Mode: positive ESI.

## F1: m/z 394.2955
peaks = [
    (69.071, 0.05, "C5H9+"),
    (83.086, 0.06, "C6H11+"),
    (126.055, 1.00, "C6H8NO2+"),
    (128.071, 0.06, "C6H10NO2+"),
    (138.055, 0.16, "C7H8NO2+"),
    (152.071, 0.05, "C8H10NO2+"),
    (154.050, 0.05, "C7H8NO3+"),
    (170.045, 0.11, "C7H8NO4+"),
    (376.284, 0.10, "C23H38NO3+ loss of H2O"),
    (394.297, 0.06, "C23H40NO4+ (precursor)")
]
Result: Ion formula C23H40NO4+; adduct and structure open. Observed at 347 s.

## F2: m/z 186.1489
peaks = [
    (67.055, 0.42, "C5H7+"),
    (71.050, 0.21, "C4H7O+"),
    (79.022, 0.14),
    (81.071, 1.00, "C6H9+"),
    (84.960, 0.17),
    (85.066, 0.33, "C5H9O+"),
    (123.117, 0.34, "C9H15+ loss of CH5NO2"),
    (133.102, 0.29, "C10H13+ loss of 2 H2O + NH3"),
    (151.112, 0.23, "C10H15O+ loss of H2O + NH3"),
    (163.115, 0.22)
]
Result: Ion formula C10H20NO2+; adduct and structure open. Observed at 192 s.

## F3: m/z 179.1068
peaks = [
    (57.034, 0.52, "C3H5O+"),
    (67.055, 0.04, "C5H7+"),
    (95.049, 0.04, "C6H7O+ loss of C5H8O"),
    (133.065, 0.06, "C9H9O+ loss of C2H6O"),
    (133.101, 0.07, "C10H13+ loss of CH2O2"),
    (137.095, 0.08),
    (137.964, 0.04),
    (151.076, 0.22, "C9H11O2+ loss of C2H4"),
    (155.975, 0.15),
    (179.107, 1.00, "C11H15O2+ (precursor)")
]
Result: Ion formula C11H15O2+; adduct and structure open. Observed at 299 s.

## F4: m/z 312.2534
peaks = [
    (81.070, 0.06, "C6H9+"),
    (85.102, 0.12, "C6H13+"),
    (107.086, 0.05, "C8H11+"),
    (109.102, 0.07, "C8H13+"),
    (113.097, 0.06, "C7H13O+"),
    (151.112, 0.05, "C10H15O+"),
    (165.128, 0.28, "C11H17O+"),
    (277.216, 1.00, "C18H29O2+ loss of H2O + NH3"),
    (294.243, 0.38, "C18H32NO2+ loss of H2O"),
    (295.227, 0.53, "C18H31O3+ loss of NH3")
]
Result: Ion formula C18H34NO3+; adduct and structure open. Observed at 327 s.

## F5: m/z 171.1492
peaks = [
    (55.055, 0.07, "C4H7+"),
    (72.045, 0.49, "C3H6NO+ loss of C6H13N"),
    (83.086, 0.10, "C6H11+ loss of C3H8N2O"),
    (89.072, 0.77, "C3H9N2O+ loss of C6H10"),
    (125.096, 0.02),
    (171.149, 1.00, "C9H19N2O+ (precursor)")
]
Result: Likely formula C9H18N2O ([M+H]+, ion C9H19N2O+). Observed at 195 s.
Structure candidates for C9H18N2O [M+H]+, most likely first: 3-Cyclohexyl-1,1-dimethylurea, CN(C)C(=O)NC1CCCCC1 0.28; other 0.72

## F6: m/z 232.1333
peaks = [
    (55.055, 0.08, "C4H7+"),
    (83.086, 0.10, "C6H11+"),
    (93.071, 0.09, "C7H9+"),
    (94.066, 0.40, "C6H8N+"),
    (104.050, 0.08, "C7H6N+"),
    (111.081, 0.13, "C7H11O+"),
    (120.045, 0.22, "C7H6NO+"),
    (139.075, 0.16, "C8H11O2+ loss of C6H7N"),
    (204.139, 0.08, "C13H18NO+ loss of CO"),
    (232.133, 1.00, "C14H18NO2+ (precursor)")
]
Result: Ion formula C14H18NO2+; adduct and structure open. Observed at 192 s.

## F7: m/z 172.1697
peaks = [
    (57.071, 0.06, "C4H9+"),
    (67.055, 0.05, "C5H7+"),
    (74.061, 0.05, "C3H8NO+ loss of C7H14"),
    (88.076, 0.23, "C4H10NO+ loss of C6H12"),
    (102.092, 0.12, "C5H12NO+ loss of C5H10"),
    (109.102, 0.07, "C8H13+ loss of C2H9NO"),
    (116.107, 0.03, "C6H14NO+ loss of C4H8"),
    (130.967, 0.04),
    (148.978, 0.06),
    (172.170, 1.00, "C10H22NO+ (precursor)")
]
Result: Likely formula C10H21NO ([M+H]+, ion C10H22NO+). Observed at 302 s.
Structure candidates for C10H21NO [M+H]+, most likely first: Decanamide, CCCCCCCCCC(N)=O 0.19; N,N-Dimethyloctanamide, CCCCCCCC(=O)N(C)C 0.08; other 0.73

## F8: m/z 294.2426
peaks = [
    (57.071, 0.27, "C4H9+"),
    (67.055, 0.05, "C5H7+"),
    (95.050, 0.12, "C6H7O+"),
    (109.102, 0.08, "C8H13+"),
    (127.112, 0.12, "C8H15O+"),
    (133.101, 0.07, "C10H13+"),
    (151.112, 0.09, "C10H15O+"),
    (179.143, 1.00, "C12H19O+"),
    (277.216, 0.57, "C18H29O2+ loss of NH3"),
    (294.243, 0.14, "C18H32NO2+ (precursor)")
]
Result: Ion formula C18H32NO2+; adduct and structure open. Observed at 333 s.

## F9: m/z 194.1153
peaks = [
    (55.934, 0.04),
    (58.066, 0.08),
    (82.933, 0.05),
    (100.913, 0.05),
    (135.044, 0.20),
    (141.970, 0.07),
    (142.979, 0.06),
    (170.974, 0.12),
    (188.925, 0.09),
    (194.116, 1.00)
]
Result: Unassigned. Observed at 133 s.

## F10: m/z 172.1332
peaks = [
    (67.055, 0.48, "C5H7+"),
    (81.071, 0.05, "C6H9+ loss of C3H9NO2"),
    (95.086, 0.06, "C7H11+ loss of C2H7NO2"),
    (109.102, 1.00, "C8H13+ loss of CH5NO2"),
    (119.086, 0.08, "C9H11+ loss of 2 H2O + NH3"),
    (125.961, 0.06),
    (130.966, 0.19),
    (137.096, 0.06, "C9H13O+ loss of H2O + NH3"),
    (148.977, 0.25),
    (155.107, 0.19, "C9H15O2+ loss of NH3")
]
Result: Likely formula C9H14O2 ([M+NH4]+, ion C9H18NO2+). Observed at 159 s.

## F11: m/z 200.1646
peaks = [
    (67.055, 0.33, "C5H7+"),
    (69.071, 0.25, "C5H9+"),
    (71.050, 0.23, "C4H7O+"),
    (81.071, 1.00, "C6H9+"),
    (85.066, 0.51, "C5H9O+"),
    (95.086, 0.97, "C7H11+"),
    (105.071, 0.18, "C8H9+ loss of C3H13NO2"),
    (121.102, 0.22, "C9H13+ loss of C2H9NO2"),
    (147.117, 0.53, "C11H15+ loss of 2 H2O + NH3"),
    (165.128, 0.42, "C11H17O+ loss of H2O + NH3")
]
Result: Ion formula C11H22NO2+; adduct and structure open. Observed at 226 s.

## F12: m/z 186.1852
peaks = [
    (71.086, 0.13, "C5H11+"),
    (116.107, 0.60, "C6H14NO+ loss of C5H10"),
    (186.185, 1.00, "C11H24NO+ (precursor)")
]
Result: Likely formula C11H23NO ([M+H]+, ion C11H24NO+). Observed at 330 s.

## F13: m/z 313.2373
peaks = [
    (57.071, 0.21, "C4H9+"),
    (85.102, 1.00, "C6H13+"),
    (95.086, 0.29, "C7H11+"),
    (113.097, 0.85, "C7H13O+"),
    (121.101, 0.21, "C9H13+"),
    (155.107, 0.16, "C9H15O2+"),
    (165.128, 0.20, "C11H17O+"),
    (183.138, 0.17, "C11H19O2+"),
    (277.216, 0.28, "C18H29O2+ loss of 2 H2O"),
    (295.227, 0.59, "C18H31O3+ loss of H2O")
]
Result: Ion formula C18H33O4+; adduct and structure open. Observed at 282 s.
Structure candidates for C18H32O4 [M+H]+, most likely first: 10,12-dioxooctadecanoic acid, CCCCCCC(=O)CC(=O)CCCCCCCCC(=O)O 0.13; other 0.87

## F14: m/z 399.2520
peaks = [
    (55.055, 0.47, "C4H7+"),
    (57.071, 0.98, "C4H9+ (piece *CCCC)"),
    (64.978, 0.22),
    (83.086, 0.37, "C6H11+"),
    (98.985, 0.20, "H4O4P+"),
    (101.096, 0.38, "C6H13O+ (piece *CCOCCCC)"),
    (143.011, 0.16, "C2H8O5P+"),
    (199.073, 1.00, "C6H16O5P+"),
    (262.923, 0.16),
    (299.162, 0.36, "C12H28O6P+ (piece *OP(=O)(OCCOCCCC)OCCOCCCC)")
]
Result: Tri(butoxyethyl)phosphate, CCCCOCCOP(=O)(OCCOCCCC)OCCOCCCC; C18H39O7P, [M+H]+. No standard was run. Observed at 388 s.
Structure candidates for C18H39O7P [M+H]+, most likely first: Tri(butoxyethyl)phosphate, CCCCOCCOP(=O)(OCCOCCCC)OCCOCCCC 0.95; other 0.05

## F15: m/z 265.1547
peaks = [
    (55.055, 0.10, "C4H7+"),
    (83.086, 0.15, "C6H11+"),
    (93.070, 0.08, "C7H9+"),
    (94.066, 0.36, "C6H8N+ (piece *Nc1ccccc1)"),
    (139.075, 0.21, "C8H11O2+"),
    (144.102, 0.06, "C7H14NO2+ (piece *CCCCCCC(=O)NO)"),
    (157.086, 0.16, "C8H13O3+"),
    (172.097, 0.35, "C8H14NO3+ (piece *C(=O)CCCCCCC(=O)NO)"),
    (232.133, 1.00),
    (265.156, 0.07, "C14H21N2O3+ (precursor)")
]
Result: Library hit: Vorinostat; C14H20N2O3; [M+H]+; c1ccc(NC(=O)CCCCCCC(=O)NO)cc1. Observed at 213 s.

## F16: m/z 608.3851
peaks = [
    (87.045, 0.12, "C4H7O2+"),
    (89.060, 1.00, "C4H9O2+ (piece *CCOCCO)"),
    (131.070, 0.03),
    (133.086, 0.48, "C6H13O3+ (piece *CCOCCOCCO)"),
    (177.113, 0.06, "C8H17O4+ (piece *CCOCCOCCOCCO)"),
    (262.755, 0.02),
    (372.983, 0.02)
]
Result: HO-PEG13-OH, OCCOCCOCCOCCOCCOCCOCCOCCOCCOCCOCCOCCOCCO; C26H54O14, [M+NH4]+. No standard was run. Observed at 182 s.
Structure candidates for C26H54O14 [M+NH4]+, most likely first: HO-PEG13-OH, OCCOCCOCCOCCOCCOCCOCCOCCOCCOCCOCCOCCOCCO 0.97; other 0.03

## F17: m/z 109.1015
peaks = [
    (55.055, 0.06, "C4H7+ loss of C4H6"),
    (65.039, 0.02),
    (67.055, 1.00, "C5H7+ loss of C3H6"),
    (67.936, 0.19),
    (69.071, 0.02),
    (79.055, 0.18, "C6H7+ loss of C2H6"),
    (81.071, 0.47, "C6H9+ loss of C2H4"),
    (86.007, 0.02),
    (107.086, 0.05),
    (109.102, 0.91, "C8H13+ (precursor)")
]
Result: Ion formula C8H13+; adduct and structure open. Observed at 159 s.

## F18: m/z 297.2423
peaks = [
    (57.071, 1.00, "C4H9+"),
    (67.055, 0.35, "C5H7+"),
    (81.071, 0.57, "C6H9+"),
    (83.086, 0.21, "C6H11+"),
    (95.086, 0.52, "C7H11+"),
    (107.086, 0.22, "C8H11+"),
    (109.102, 0.49, "C8H13+"),
    (127.112, 0.51, "C8H15O+"),
    (135.117, 0.55, "C10H15+"),
    (279.232, 0.86, "C18H31O2+ loss of H2O")
]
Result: Ion formula C18H33O3+; adduct and structure open. Observed at 354 s.

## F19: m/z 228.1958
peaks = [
    (55.055, 0.25, "C4H7+"),
    (67.055, 0.40, "C5H7+"),
    (81.071, 0.53, "C6H9+"),
    (83.086, 0.47, "C6H11+"),
    (95.086, 1.00, "C7H11+"),
    (97.102, 0.25, "C7H13+"),
    (109.102, 0.66, "C8H13+"),
    (133.101, 0.24, "C10H13+ loss of C3H13NO2"),
    (175.148, 0.74, "C13H19+ loss of 2 H2O + NH3"),
    (193.160, 0.23, "C13H21O+ loss of H2O + NH3")
]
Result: Ion formula C13H26NO2+; adduct and structure open. Observed at 279 s.

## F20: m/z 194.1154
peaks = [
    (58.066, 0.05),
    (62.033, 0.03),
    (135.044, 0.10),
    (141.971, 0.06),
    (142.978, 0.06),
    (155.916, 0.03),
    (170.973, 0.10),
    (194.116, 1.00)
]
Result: Unknown. Observed at 233 s.

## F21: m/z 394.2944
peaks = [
    (69.071, 0.07, "C5H9+"),
    (126.055, 1.00, "C6H8NO2+"),
    (128.071, 0.14, "C6H10NO2+"),
    (138.055, 0.12, "C7H8NO2+"),
    (154.050, 0.05, "C7H8NO3+"),
    (166.086, 0.05, "C9H12NO2+"),
    (170.045, 0.14, "C7H8NO4+"),
    (172.060, 0.07, "C7H10NO4+"),
    (376.285, 0.09, "C23H38NO3+ loss of H2O"),
    (394.297, 0.05, "C23H40NO4+ (precursor)")
]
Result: Ion formula C23H40NO4+; adduct and structure open. Observed at 367 s.

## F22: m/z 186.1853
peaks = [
    (62.005, 0.02),
    (71.086, 0.12, "C5H11+"),
    (73.048, 0.02),
    (79.022, 0.02),
    (81.070, 0.03, "C6H9+"),
    (84.960, 0.04),
    (116.107, 0.44, "C6H14NO+ loss of C5H10"),
    (117.938, 0.02),
    (163.114, 0.03),
    (186.185, 1.00, "C11H24NO+ (precursor)")
]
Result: Likely formula C11H23NO ([M+H]+, ion C11H24NO+). Observed at 353 s.
Structure candidates for C11H23NO [M+H]+, most likely first: CCC(C)CNC(=O)C(C)C(C)C (in silico) 0.12; N-[(2S)-2-methylbutyl]hexanamide, CCCCCC(=O)NCC(C)CC 0.08; 3-methyl-N-(2-methylbutyl)pentanamide, CCC(C)CNC(=O)CC(C)CC 0.08; N-pentylhexanamide, CCCCCNC(=O)CCCCC 0.07; other 0.65

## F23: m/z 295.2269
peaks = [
    (67.055, 0.12, "C5H7+"),
    (81.071, 0.15, "C6H9+"),
    (85.102, 0.19, "C6H13+"),
    (90.977, 0.16),
    (95.050, 0.13, "C6H7O+"),
    (113.097, 0.18, "C7H13O+"),
    (151.112, 0.13, "C10H15O+"),
    (165.127, 0.38, "C11H17O+"),
    (277.216, 0.70, "C18H29O2+ loss of H2O"),
    (295.227, 1.00, "C18H31O3+ (precursor)")
]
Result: Ion formula C18H31O3+; adduct and structure open. Observed at 358 s.
Structure candidates for C18H30O3 [M+H]+, most likely first: 8-(5-hexylfuran-2-yl)octanoic acid, CCCCCCc1ccc(CCCCCCCC(=O)O)o1 0.23; other 0.77

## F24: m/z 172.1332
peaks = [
    (67.055, 0.48, "C5H7+"),
    (89.940, 0.10),
    (107.951, 0.12),
    (109.102, 1.00, "C8H13+ loss of CH5NO2"),
    (119.086, 0.09, "C9H11+ loss of 2 H2O + NH3"),
    (130.966, 0.35),
    (148.977, 0.58),
    (155.106, 0.16, "C9H15O2+ loss of NH3"),
    (166.988, 0.10),
    (172.133, 0.11, "C9H18NO2+ (precursor)")
]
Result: Likely formula C9H14O2 ([M+NH4]+, ion C9H18NO2+). Observed at 138 s.

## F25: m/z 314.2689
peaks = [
    (57.071, 1.00, "C4H9+"),
    (109.102, 0.71, "C8H13+"),
    (127.112, 0.76, "C8H15O+"),
    (135.117, 0.37, "C10H15+"),
    (153.128, 0.29, "C10H17O+"),
    (155.107, 0.48, "C9H15O2+"),
    (170.154, 0.34, "C10H20NO+"),
    (172.133, 0.94, "C9H18NO2+"),
    (173.117, 0.62, "C9H17O3+"),
    (279.231, 0.63)
]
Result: Ion formula C18H36NO3+; adduct and structure open. Likely class: Fatty Acyls. Observed at 323 s.

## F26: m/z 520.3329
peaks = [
    (87.045, 0.10, "C4H7O2+"),
    (89.060, 1.00, "C4H9O2+ (piece *CCOCCO)"),
    (133.086, 0.60, "C6H13O3+ (piece *CCOCCOCCO)"),
    (177.112, 0.14, "C8H17O4+ (piece *CCOCCOCCOCCO)"),
    (503.304, 0.04)
]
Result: Neutral formula C22H46O12 ([M+NH4]+); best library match undecaethylene glycol, SMILES OCCOCCOCCOCCOCCOCCOCCOCCOCCOCCOCCO. Observed at 170 s.

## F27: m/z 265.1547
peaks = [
    (55.055, 0.10, "C4H7+"),
    (83.086, 0.14, "C6H11+"),
    (94.066, 0.40, "C6H8N+ (piece *Nc1ccccc1)"),
    (111.081, 0.12, "C7H11O+"),
    (139.075, 0.19, "C8H11O2+"),
    (154.087, 0.07, "C8H12NO2+"),
    (157.086, 0.10, "C8H13O3+"),
    (172.097, 0.39, "C8H14NO3+ (piece *C(=O)CCCCCCC(=O)NO)"),
    (232.133, 1.00),
    (265.155, 0.09, "C14H21N2O3+ (precursor)")
]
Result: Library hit: Vorinostat; C14H20N2O3; [M+H]+; O=C(CCCCCCC(=O)Nc1ccccc1)NO. Observed at 192 s.

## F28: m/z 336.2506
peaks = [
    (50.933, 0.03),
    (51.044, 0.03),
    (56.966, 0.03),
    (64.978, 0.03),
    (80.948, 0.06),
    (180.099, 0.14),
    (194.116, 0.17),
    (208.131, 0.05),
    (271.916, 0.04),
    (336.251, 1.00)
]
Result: Not annotated. Observed at 412 s.

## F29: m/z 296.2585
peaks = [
    (57.071, 0.69, "C4H9+"),
    (67.055, 0.36, "C5H7+"),
    (81.071, 0.78, "C6H9+"),
    (93.071, 0.30, "C7H9+"),
    (95.086, 0.68, "C7H11+"),
    (107.087, 0.30, "C8H11+"),
    (109.102, 0.50, "C8H13+"),
    (121.101, 0.41, "C9H13+"),
    (135.117, 0.45, "C10H15+"),
    (279.232, 1.00, "C18H31O2+ loss of NH3")
]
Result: Ion formula C18H34NO2+; adduct and structure open. Observed at 271 s.

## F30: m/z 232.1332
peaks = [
    (55.055, 0.15, "C4H7+"),
    (69.071, 0.13, "C5H9+"),
    (83.086, 0.29, "C6H11+"),
    (93.070, 0.15, "C7H9+"),
    (94.066, 0.68, "C6H8N+"),
    (104.050, 0.18, "C7H6N+"),
    (111.081, 0.21, "C7H11O+"),
    (120.045, 0.50, "C7H6NO+"),
    (139.076, 0.16, "C8H11O2+ loss of C6H7N"),
    (232.133, 1.00, "C14H18NO2+ (precursor)")
]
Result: Ion formula C14H18NO2+; adduct and structure open. Observed at 235 s.
Structure candidates for C14H19NO3 [M+H-H2O]+, most likely first: 8-anilino-8-oxooctanoic acid, O=C(O)CCCCCCC(=O)Nc1ccccc1 0.30; other 0.70

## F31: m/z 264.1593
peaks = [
    (55.055, 0.04, "C4H7+"),
    (83.086, 0.18, "C6H11+"),
    (94.066, 0.35, "C6H8N+"),
    (111.081, 0.15, "C7H11O+"),
    (120.045, 0.05, "C7H6NO+"),
    (139.075, 0.18, "C8H11O2+"),
    (157.086, 0.09, "C8H13O3+"),
    (189.112, 0.18),
    (204.139, 0.05, "C13H18NO+ loss of C2H4O2"),
    (232.133, 1.00, "C14H18NO2+ loss of CH4O")
]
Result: Ion formula C15H22NO3+; adduct and structure open. Observed at 288 s.

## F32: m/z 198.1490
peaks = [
    (67.055, 0.22, "C5H7+"),
    (69.071, 0.48, "C5H9+"),
    (93.071, 0.32, "C7H9+"),
    (97.065, 0.22, "C6H9O+"),
    (107.086, 0.38, "C8H11+ loss of C3H9NO2"),
    (135.117, 1.00, "C10H15+ loss of CH5NO2"),
    (152.143, 0.53, "C10H18N+ loss of CH2O2"),
    (153.127, 0.29, "C10H17O+ loss of CH3NO"),
    (163.112, 0.17, "C11H15O+ loss of H2O + NH3"),
    (198.149, 0.72, "C11H20NO2+ (precursor)")
]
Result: Ion formula C11H20NO2+; adduct and structure open. Observed at 211 s.

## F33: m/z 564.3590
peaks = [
    (87.045, 0.11, "C4H7O2+"),
    (89.060, 1.00, "C4H9O2+ (piece *CCOCCO)"),
    (131.071, 0.04, "C6H11O3+"),
    (133.086, 0.58, "C6H13O3+ (piece *CCOCCOCCO)"),
    (175.097, 0.02, "C8H15O4+"),
    (177.112, 0.10, "C8H17O4+ (piece *CCOCCOCCOCCO)"),
    (547.333, 0.03, "C24H51O13+ loss of NH3")
]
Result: [M+NH4]+ of dodecaethylene glycol (C24H50O13); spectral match. OCCOCCOCCOCCOCCOCCOCCOCCOCCOCCOCCOCCO No standard was run, so an isomer is possible. Observed at 176 s.

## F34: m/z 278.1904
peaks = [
    (80.948, 0.17),
    (84.081, 0.09, "C5H10N+"),
    (91.055, 0.26, "C7H7+ benzyl/tropylium"),
    (105.070, 0.24, "C8H9+"),
    (117.070, 0.22, "C9H9+"),
    (155.086, 0.08, "C12H11+"),
    (191.086, 0.10, "C15H11+ loss of C5H13N"),
    (218.109, 0.05, "C17H14+•"),
    (233.133, 0.34, "C18H17+ loss of C2H7N"),
    (278.191, 1.00, "C20H24N+ (precursor)")
]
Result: [M+H]+ of Amitriptyline (C20H23N); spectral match. CN(C)CCC=C1c2ccccc2CCc2ccccc21. Observed at 260 s.

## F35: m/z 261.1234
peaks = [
    (70.066, 0.81, "C4H8N+ pyrrolinium (proline/pyrrolidine immonium)"),
    (98.061, 0.13, "C5H8NO+"),
    (107.050, 0.27, "C7H7O+ hydroxybenzyl"),
    (136.076, 1.00, "C8H10NO+ tyrosine immonium"),
    (147.044, 0.04, "C9H7O2+"),
    (154.074, 0.05),
    (155.082, 0.16, "C7H11N2O2+ (piece *C1N=C(O)C2CCCN2C1=O)"),
    (188.107, 0.04, "C12H14NO+ loss of C2H3NO2"),
    (233.129, 0.08, "C13H17N2O2+ loss of CO"),
    (261.124, 0.71, "C14H17N2O3+ (precursor)")
]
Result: cyclo(tyrosyl-prolyl), C14H16N2O3, [M+H]+, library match (level 2). SMILES O=C1C(Cc2ccc(O)cc2)N=C(O)C2CCCN12. Observed at 81 s.

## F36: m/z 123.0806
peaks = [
    (67.055, 0.07, "C5H7+ loss of C3H4O"),
    (72.938, 0.13),
    (79.055, 0.07, "C6H7+ loss of C2H4O"),
    (81.071, 0.14, "C6H9+ loss of C2H2O"),
    (90.948, 0.08),
    (95.050, 0.15, "C6H7O+ loss of C2H4"),
    (95.086, 0.07, "C7H11+ loss of CO"),
    (100.025, 0.11),
    (113.965, 0.03),
    (123.081, 1.00, "C8H11O+ (precursor)")
]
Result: Likely formula C8H10O ([M+H]+, ion C8H11O+). Observed at 258 s.
Structure candidates for C8H10O [M+H]+, most likely first: 4-Ethylphenol, CCc1ccc(O)cc1 0.13; 1-Phenylethanol, CC(O)c1ccccc1 0.07; 2-Ethylphenol, CCc1ccccc1O 0.04; 2-Methylbenzyl alcohol, Cc1ccccc1CO 0.03; other 0.73

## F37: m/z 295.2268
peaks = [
    (67.055, 0.21, "C5H7+"),
    (71.086, 0.32, "C5H11+"),
    (81.070, 0.19, "C6H9+"),
    (93.070, 0.25, "C7H9+"),
    (95.050, 0.23, "C6H7O+"),
    (95.086, 0.19, "C7H11+"),
    (99.081, 0.15, "C6H11O+"),
    (151.112, 0.20, "C10H15O+"),
    (277.216, 0.69, "C18H29O2+ loss of H2O"),
    (295.227, 1.00, "C18H31O3+ (precursor)")
]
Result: Likely formula C18H30O3 ([M+H]+, ion C18H31O3+). Observed at 304 s.

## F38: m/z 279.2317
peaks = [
    (57.071, 0.95, "C4H9+"),
    (67.055, 0.37, "C5H7+"),
    (80.948, 0.56),
    (81.070, 0.53, "C6H9+"),
    (95.086, 0.45, "C7H11+"),
    (109.102, 0.35, "C8H13+"),
    (127.112, 0.50, "C8H15O+"),
    (135.117, 0.28, "C10H15+"),
    (261.221, 0.28, "C18H29O+ loss of H2O"),
    (279.232, 1.00, "C18H31O2+ (precursor)")
]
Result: Ion formula C18H31O2+; adduct and structure open. Observed at 355 s.

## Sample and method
Mass spectrometer: Q Exactive
Run details: dose: 10 ug/ml
Title: samples run for paper
